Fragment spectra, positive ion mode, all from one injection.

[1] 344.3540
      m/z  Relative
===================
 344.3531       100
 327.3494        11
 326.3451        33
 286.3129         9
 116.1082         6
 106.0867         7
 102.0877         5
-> Composition C21H46NO2+; not identified further. Retention 437 s.
Fragment ions: 286.3129 C18H40NO+ loss of C3H6O | 326.3451 C21H44NO+ loss of H2O | 344.3531 precursor

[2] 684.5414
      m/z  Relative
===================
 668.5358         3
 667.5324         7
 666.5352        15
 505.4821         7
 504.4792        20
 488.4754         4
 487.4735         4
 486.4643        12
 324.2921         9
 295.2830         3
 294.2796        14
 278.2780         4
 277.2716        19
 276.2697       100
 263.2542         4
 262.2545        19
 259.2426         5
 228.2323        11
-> Likely formula C39H73NO8 ([M+H]+, ion C39H74NO8+). Likely class: Sphingolipids. Retention 587 s.
Fragment ions: 228.2323 C14H30NO+ | 259.2426 C19H31+ | 262.2545 C18H32N+ | 276.2697 C19H34N+ | 294.2796 C19H36NO+ | 324.2921 C20H38NO2+ | 504.4792 C33H62NO2+ | 666.5352 C39H72NO7+ loss of H2O

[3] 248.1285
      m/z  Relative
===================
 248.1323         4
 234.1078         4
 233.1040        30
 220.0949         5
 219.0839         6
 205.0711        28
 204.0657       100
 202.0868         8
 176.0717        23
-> Likely formula C14H17NO3 ([M+H]+, ion C14H18NO3+). Retention 333 s.
Fragment ions: 176.0717 C10H10NO2+ loss of C4H8O | 202.0868 C12H12NO2+ loss of C2H6O | 204.0657 C11H10NO3+ loss of C3H8 | 248.1323 precursor

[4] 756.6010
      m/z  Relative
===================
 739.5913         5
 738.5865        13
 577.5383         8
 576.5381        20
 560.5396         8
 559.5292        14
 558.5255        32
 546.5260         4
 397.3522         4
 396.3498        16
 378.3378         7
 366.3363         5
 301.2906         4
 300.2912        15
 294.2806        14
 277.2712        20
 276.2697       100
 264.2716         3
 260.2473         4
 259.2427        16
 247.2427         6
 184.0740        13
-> Likely formula C43H81NO9 ([M+H]+, ion C43H82NO9+). Likely class: Sphingolipids. Retention 642 s.
Fragment ions: 184.0740 C9H12O4+• | 247.2427 C18H31+ | 259.2427 C19H31+ | 276.2697 C19H34N+ | 294.2806 C19H36NO+ | 300.2912 C18H38NO2+ | 378.3378 C24H44NO2+ | 396.3498 C24H46NO3+ | 546.5260 C36H68NO2+ | 558.5255 C37H68NO2+ | 576.5381 C37H70NO3+ | 577.5383 C41H69O+

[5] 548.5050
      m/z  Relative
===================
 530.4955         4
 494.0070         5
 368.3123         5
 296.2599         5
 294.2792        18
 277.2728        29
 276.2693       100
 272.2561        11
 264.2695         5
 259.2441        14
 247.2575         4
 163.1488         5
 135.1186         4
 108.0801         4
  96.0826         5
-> Composition C35H66NO3+; not identified further. Likely class: Sphingolipids. Retention 610 s.
Fragment ions: 135.1186 C10H15+ | 163.1488 C12H19+ | 259.2441 C19H31+ | 264.2695 C18H34N+ | 276.2693 C19H34N+ | 294.2792 C19H36NO+ | 296.2599 C18H34NO2+ | 530.4955 C35H64NO2+ loss of H2O

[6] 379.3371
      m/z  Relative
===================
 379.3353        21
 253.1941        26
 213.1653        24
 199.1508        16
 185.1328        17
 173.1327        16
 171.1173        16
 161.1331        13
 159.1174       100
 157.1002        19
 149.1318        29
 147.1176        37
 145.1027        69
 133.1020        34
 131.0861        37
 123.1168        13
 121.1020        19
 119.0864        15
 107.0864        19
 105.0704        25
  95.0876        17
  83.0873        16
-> Composition C28H43+; not identified further. Likely class: Steroids and steroid derivatives. Retention 508 s.
Fragment ions: 105.0704 C8H9+ | 107.0864 C8H11+ | 119.0864 C9H11+ | 121.1020 C9H13+ | 123.1168 C9H15+ | 131.0861 C10H11+ | 133.1020 C10H13+ | 145.1027 C11H13+ | 147.1176 C11H15+ | 159.1174 C12H15+ | 161.1331 C12H17+ | 171.1173 C13H15+ | 173.1327 C13H17+ | 185.1328 C14H17+ | 213.1653 C16H21+ | 379.3353 precursor

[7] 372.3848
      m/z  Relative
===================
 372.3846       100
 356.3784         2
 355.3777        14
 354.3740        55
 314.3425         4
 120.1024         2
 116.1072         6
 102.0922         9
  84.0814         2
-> Likely formula C23H49NO2 ([M+H]+, ion C23H50NO2+). Likely class: Organonitrogen compounds. Retention 475 s.
Structure candidates for C23H49NO2 [M+H]+, most likely first: CCCCCCCCCCCCCCCCCCN(CCO)CC(C)O (in silico) 0.18 | not listed 0.82
Fragment ions: 102.0922 C5H12NO+ | 116.1072 C6H14NO+ | 314.3425 C20H44NO+ loss of C3H6O | 354.3740 C23H48NO+ loss of H2O | 372.3846 precursor

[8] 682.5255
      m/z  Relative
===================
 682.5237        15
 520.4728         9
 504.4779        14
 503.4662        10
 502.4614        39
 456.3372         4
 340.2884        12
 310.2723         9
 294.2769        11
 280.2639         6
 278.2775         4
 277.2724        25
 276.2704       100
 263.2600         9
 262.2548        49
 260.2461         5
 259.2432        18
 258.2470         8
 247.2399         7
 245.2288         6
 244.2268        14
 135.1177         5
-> Composition C39H72NO8+; not identified further. Retention 576 s.
Fragment ions: 135.1177 C10H15+ | 259.2432 C19H31+ | 262.2548 C18H32N+ | 276.2704 C19H34N+ | 280.2639 C18H34NO+ | 340.2884 C20H38NO3+ | 456.3372 C25H46NO6+ | 504.4779 C33H62NO2+ | 520.4728 C33H62NO3+ | 682.5237 precursor

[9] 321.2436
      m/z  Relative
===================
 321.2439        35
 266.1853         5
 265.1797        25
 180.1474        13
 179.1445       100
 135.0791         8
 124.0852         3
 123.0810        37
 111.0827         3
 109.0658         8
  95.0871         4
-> Composition C20H33O3+; not identified further. Retention 429 s.
Fragment ions: 95.0871 C7H11+ | 109.0658 C7H9O+ | 123.0810 C8H11O+ | 179.1445 C12H19O+ | 265.1797 C16H25O3+ loss of C4H8 | 321.2439 precursor

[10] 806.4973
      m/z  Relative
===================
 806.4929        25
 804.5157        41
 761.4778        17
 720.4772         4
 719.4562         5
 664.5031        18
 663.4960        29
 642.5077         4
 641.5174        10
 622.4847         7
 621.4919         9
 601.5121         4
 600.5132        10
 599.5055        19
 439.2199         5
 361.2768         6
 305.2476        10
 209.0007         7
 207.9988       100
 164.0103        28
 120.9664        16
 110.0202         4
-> Likely formula C42H74NO10P ([M+Na]+, ion C42H74NNaO10P+). Likely class: Glycerophospholipids. Retention 708 s.
Fragment ions: 207.9988 C3H8NNaO6P+ | 361.2768 C23H37O3+ | 761.4778 C41H71NaO9P+ loss of CH3NO | 806.4929 precursor

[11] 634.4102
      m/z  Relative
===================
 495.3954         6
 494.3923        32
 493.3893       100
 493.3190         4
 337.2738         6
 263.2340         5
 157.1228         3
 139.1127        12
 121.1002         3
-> Composition C32H61NO9P+; not identified further. Likely class: Glycerophospholipids. Retention 443 s.
Fragment ions: 139.1127 C9H15O+ | 337.2738 C21H37O3+ | 493.3893 C30H53O5+

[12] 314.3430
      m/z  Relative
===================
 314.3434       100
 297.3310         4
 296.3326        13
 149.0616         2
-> Composition C20H44NO+; not identified further. Retention 465 s.
Structure candidates for C20H43NO [M+H]+, most likely first: Paecilaminol, CCC(C)CC(C)CCCCCCCCCCC(O)C(C)N 0.13 | not listed 0.87
Fragment ions: 296.3326 C20H42N+ loss of H2O | 314.3434 precursor

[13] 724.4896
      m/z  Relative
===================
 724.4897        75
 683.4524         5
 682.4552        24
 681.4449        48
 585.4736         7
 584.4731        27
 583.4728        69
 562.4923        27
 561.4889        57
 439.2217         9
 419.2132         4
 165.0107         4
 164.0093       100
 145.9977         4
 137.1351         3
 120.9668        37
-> Likely formula C38H72NO8P ([M+Na]+, ion C38H72NNaO8P+). Likely class: Glycerophospholipids. Retention 786 s.
Fragment ions: 145.9977 C2H6NNaO3P+ | 164.0093 C2H8NNaO4P+ | 439.2217 C21H37NaO6P+ | 583.4728 C36H64NaO4+ | 724.4897 precursor

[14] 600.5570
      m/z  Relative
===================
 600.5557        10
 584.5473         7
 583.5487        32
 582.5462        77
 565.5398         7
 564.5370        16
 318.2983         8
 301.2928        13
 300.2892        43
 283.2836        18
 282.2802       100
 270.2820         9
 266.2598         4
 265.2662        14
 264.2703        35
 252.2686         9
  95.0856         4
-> Likely formula C36H73NO5 ([M+H]+, ion C36H74NO5+). Retention 672 s.
Fragment ions: 95.0856 C7H11+ | 252.2686 C17H34N+ | 264.2703 C18H34N+ | 270.2820 C17H36NO+ | 282.2802 C18H36NO+ | 564.5370 C36H70NO3+ loss of 2 H2O | 582.5462 C36H72NO4+ loss of H2O | 600.5557 precursor

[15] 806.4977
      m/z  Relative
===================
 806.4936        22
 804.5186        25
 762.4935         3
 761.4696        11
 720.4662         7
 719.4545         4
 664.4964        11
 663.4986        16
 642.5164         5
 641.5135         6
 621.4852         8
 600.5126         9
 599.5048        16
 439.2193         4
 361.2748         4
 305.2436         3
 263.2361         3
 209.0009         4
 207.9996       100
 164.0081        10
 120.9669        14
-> Likely formula C42H74NO10P ([M+Na]+, ion C42H74NNaO10P+). Retention 736 s.
Fragment ions: 164.0081 C6H5NaO4+• | 207.9996 C3H8NNaO6P+ | 806.4936 precursor

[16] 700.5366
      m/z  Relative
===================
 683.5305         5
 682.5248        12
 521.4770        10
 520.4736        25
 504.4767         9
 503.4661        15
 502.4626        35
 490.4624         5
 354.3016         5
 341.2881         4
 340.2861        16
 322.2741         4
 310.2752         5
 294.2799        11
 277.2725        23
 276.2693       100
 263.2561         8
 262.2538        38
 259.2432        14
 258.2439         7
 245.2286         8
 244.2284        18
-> Lipid HexCer 33:2;O3 (C39H73NO9, [M+H]+); chains and positions are not fixed. Retention 575 s.
Fragment ions: 244.2284 C14H30NO2+ | 245.2286 C18H29+ | 258.2439 C15H32NO2+ | 259.2432 C19H31+ | 262.2538 C18H32N+ | 276.2693 C19H34N+ | 294.2799 C19H36NO+ | 310.2752 C19H36NO2+ | 340.2861 C20H38NO3+ | 354.3016 C21H40NO3+ | 490.4624 C32H60NO2+ | 502.4626 C33H60NO2+ | 520.4736 C33H62NO3+ | 682.5248 C39H72NO8+ loss of H2O

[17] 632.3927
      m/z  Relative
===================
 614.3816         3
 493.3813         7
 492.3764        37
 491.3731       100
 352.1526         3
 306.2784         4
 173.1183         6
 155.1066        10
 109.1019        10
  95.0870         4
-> Composition C32H59NO9P+; not identified further. Likely class: Glycerophospholipids. Retention 460 s.
Fragment ions: 109.1019 C8H13+ | 155.1066 C9H15O2+ | 173.1183 C9H17O3+ | 491.3731 C30H51O5+

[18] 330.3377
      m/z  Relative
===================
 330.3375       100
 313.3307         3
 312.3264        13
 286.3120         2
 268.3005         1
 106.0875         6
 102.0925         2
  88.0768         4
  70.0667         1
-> Composition C20H44NO2+; not identified further. Retention 424 s.
Structure candidates, most likely first: 2-[hexadecyl(2-hydroxyethyl)amino]ethanol, CCCCCCCCCCCCCCCCN(CCO)CCO as [M+H]+ 0.48 | eicosanoate, CCCCCCCCCCCCCCCCCCCC(=O)O as [M+NH4]+ 0.03 | not listed 0.49
Fragment ions: 88.0768 C4H10NO+ | 102.0925 C5H12NO+ | 106.0875 C4H12NO2+ | 268.3005 C18H38N+ loss of C2H6O2 | 286.3120 C18H40NO+ loss of C2H4O | 312.3264 C20H42NO+ loss of H2O | 330.3375 precursor

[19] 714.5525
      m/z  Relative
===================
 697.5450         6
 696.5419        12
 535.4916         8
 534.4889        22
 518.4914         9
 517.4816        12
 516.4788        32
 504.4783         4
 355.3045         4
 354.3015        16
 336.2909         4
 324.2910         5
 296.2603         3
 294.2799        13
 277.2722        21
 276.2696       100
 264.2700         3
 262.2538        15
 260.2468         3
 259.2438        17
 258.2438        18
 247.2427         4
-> Likely formula C40H75NO9 ([M+H]+, ion C40H76NO9+). Likely class: Sphingolipids. Retention 592 s.
Fragment ions: 247.2427 C18H31+ | 258.2438 C15H32NO2+ | 259.2438 C19H31+ | 262.2538 C18H32N+ | 276.2696 C19H34N+ | 294.2799 C19H36NO+ | 324.2910 C20H38NO2+ | 336.2909 C21H38NO2+ | 354.3015 C21H40NO3+ | 516.4788 C34H62NO2+ | 534.4889 C34H64NO3+ | 696.5419 C40H74NO8+ loss of H2O

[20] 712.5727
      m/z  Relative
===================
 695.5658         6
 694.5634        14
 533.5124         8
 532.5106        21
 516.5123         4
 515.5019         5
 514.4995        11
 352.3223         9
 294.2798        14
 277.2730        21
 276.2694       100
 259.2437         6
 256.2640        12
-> Likely formula C41H77NO8 ([M+H]+, ion C41H78NO8+). Likely class: Sphingolipids. Retention 620 s.
Fragment ions: 256.2640 C16H34NO+ | 259.2437 C19H31+ | 276.2694 C19H34N+ | 294.2798 C19H36NO+ | 352.3223 C22H42NO2+ | 514.4995 C35H64NO+ | 532.5106 C35H66NO2+ | 694.5634 C41H76NO7+ loss of H2O

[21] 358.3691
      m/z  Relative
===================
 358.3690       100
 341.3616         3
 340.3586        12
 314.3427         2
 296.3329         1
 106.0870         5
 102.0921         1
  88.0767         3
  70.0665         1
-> Composition C22H48NO2+; not identified further. Retention 462 s.
Fragment ions: 296.3329 C20H42N+ loss of C2H6O2 | 314.3427 C20H44NO+ loss of C2H4O | 340.3586 C22H46NO+ loss of H2O | 358.3690 precursor

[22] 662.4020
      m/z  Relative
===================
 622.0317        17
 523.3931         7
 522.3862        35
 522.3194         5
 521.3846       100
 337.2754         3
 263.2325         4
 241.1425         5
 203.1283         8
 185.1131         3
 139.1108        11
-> Composition C33H61NO10P+; not identified further. Likely class: Glycerophospholipids. Retention 445 s.
Fragment ions: 203.1283 C10H19O4+ | 521.3846 C31H53O6+ | 522.3194 C25H49NO8P+ | 523.3931 C31H56O4P+

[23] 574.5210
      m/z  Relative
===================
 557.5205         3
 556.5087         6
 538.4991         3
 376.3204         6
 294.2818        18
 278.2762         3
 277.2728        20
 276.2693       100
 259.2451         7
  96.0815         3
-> Lipid Cer 37:4;O2 (C37H67NO3, [M+H]+); chains and positions are not fixed. Retention 649 s.
Fragment ions: 259.2451 C19H31+ | 276.2693 C19H34N+ | 294.2818 C19H36NO+ | 556.5087 C37H66NO2+ loss of H2O

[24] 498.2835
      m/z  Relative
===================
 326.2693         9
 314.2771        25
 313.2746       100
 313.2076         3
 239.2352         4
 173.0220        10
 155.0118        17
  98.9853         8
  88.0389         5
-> Composition C22H45NO9P+; not identified further. Likely class: Glycerophospholipids. Retention 410 s.
Fragment ions: 88.0389 C3H6NO2+ | 98.9853 H4O4P+ | 155.0118 C3H8O5P+ | 173.0220 C3H10O6P+ | 313.2746 C19H37O3+ | 326.2693 C19H36NO3+

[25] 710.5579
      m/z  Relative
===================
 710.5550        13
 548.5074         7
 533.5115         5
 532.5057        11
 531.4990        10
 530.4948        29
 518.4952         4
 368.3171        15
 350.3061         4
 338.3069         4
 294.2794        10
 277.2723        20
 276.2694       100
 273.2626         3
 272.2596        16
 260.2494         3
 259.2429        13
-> Composition C41H76NO8+; not identified further. Likely class: Sphingolipids. Retention 608 s.
Fragment ions: 259.2429 C19H31+ | 272.2596 C16H34NO2+ | 276.2694 C19H34N+ | 294.2794 C19H36NO+ | 338.3069 C21H40NO2+ | 368.3171 C22H42NO3+ | 530.4948 C35H64NO2+ | 532.5057 C39H64+• | 548.5074 C35H66NO3+ | 710.5550 precursor

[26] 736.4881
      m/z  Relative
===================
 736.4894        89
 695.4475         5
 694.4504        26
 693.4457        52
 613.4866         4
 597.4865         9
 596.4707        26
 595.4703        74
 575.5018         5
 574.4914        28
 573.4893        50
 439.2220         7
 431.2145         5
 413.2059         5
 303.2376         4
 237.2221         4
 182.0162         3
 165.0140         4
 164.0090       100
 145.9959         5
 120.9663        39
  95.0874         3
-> Likely formula C39H72NO8P ([M+Na]+, ion C39H72NNaO8P+). Retention 634 s.
Fragment ions: 164.0090 C2H8NNaO4P+ | 237.2221 C16H29O+ | 595.4703 C37H64NaO4+ | 694.4504 C36H66NNaO8P+ loss of C3H6 | 736.4894 precursor

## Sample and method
Source given for the study: food metagenome
Instrument: maXis
Material: food
Method: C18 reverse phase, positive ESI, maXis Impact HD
Extract: ethanol-water
Title: GFOP - Food - Plate1-26;28
Repository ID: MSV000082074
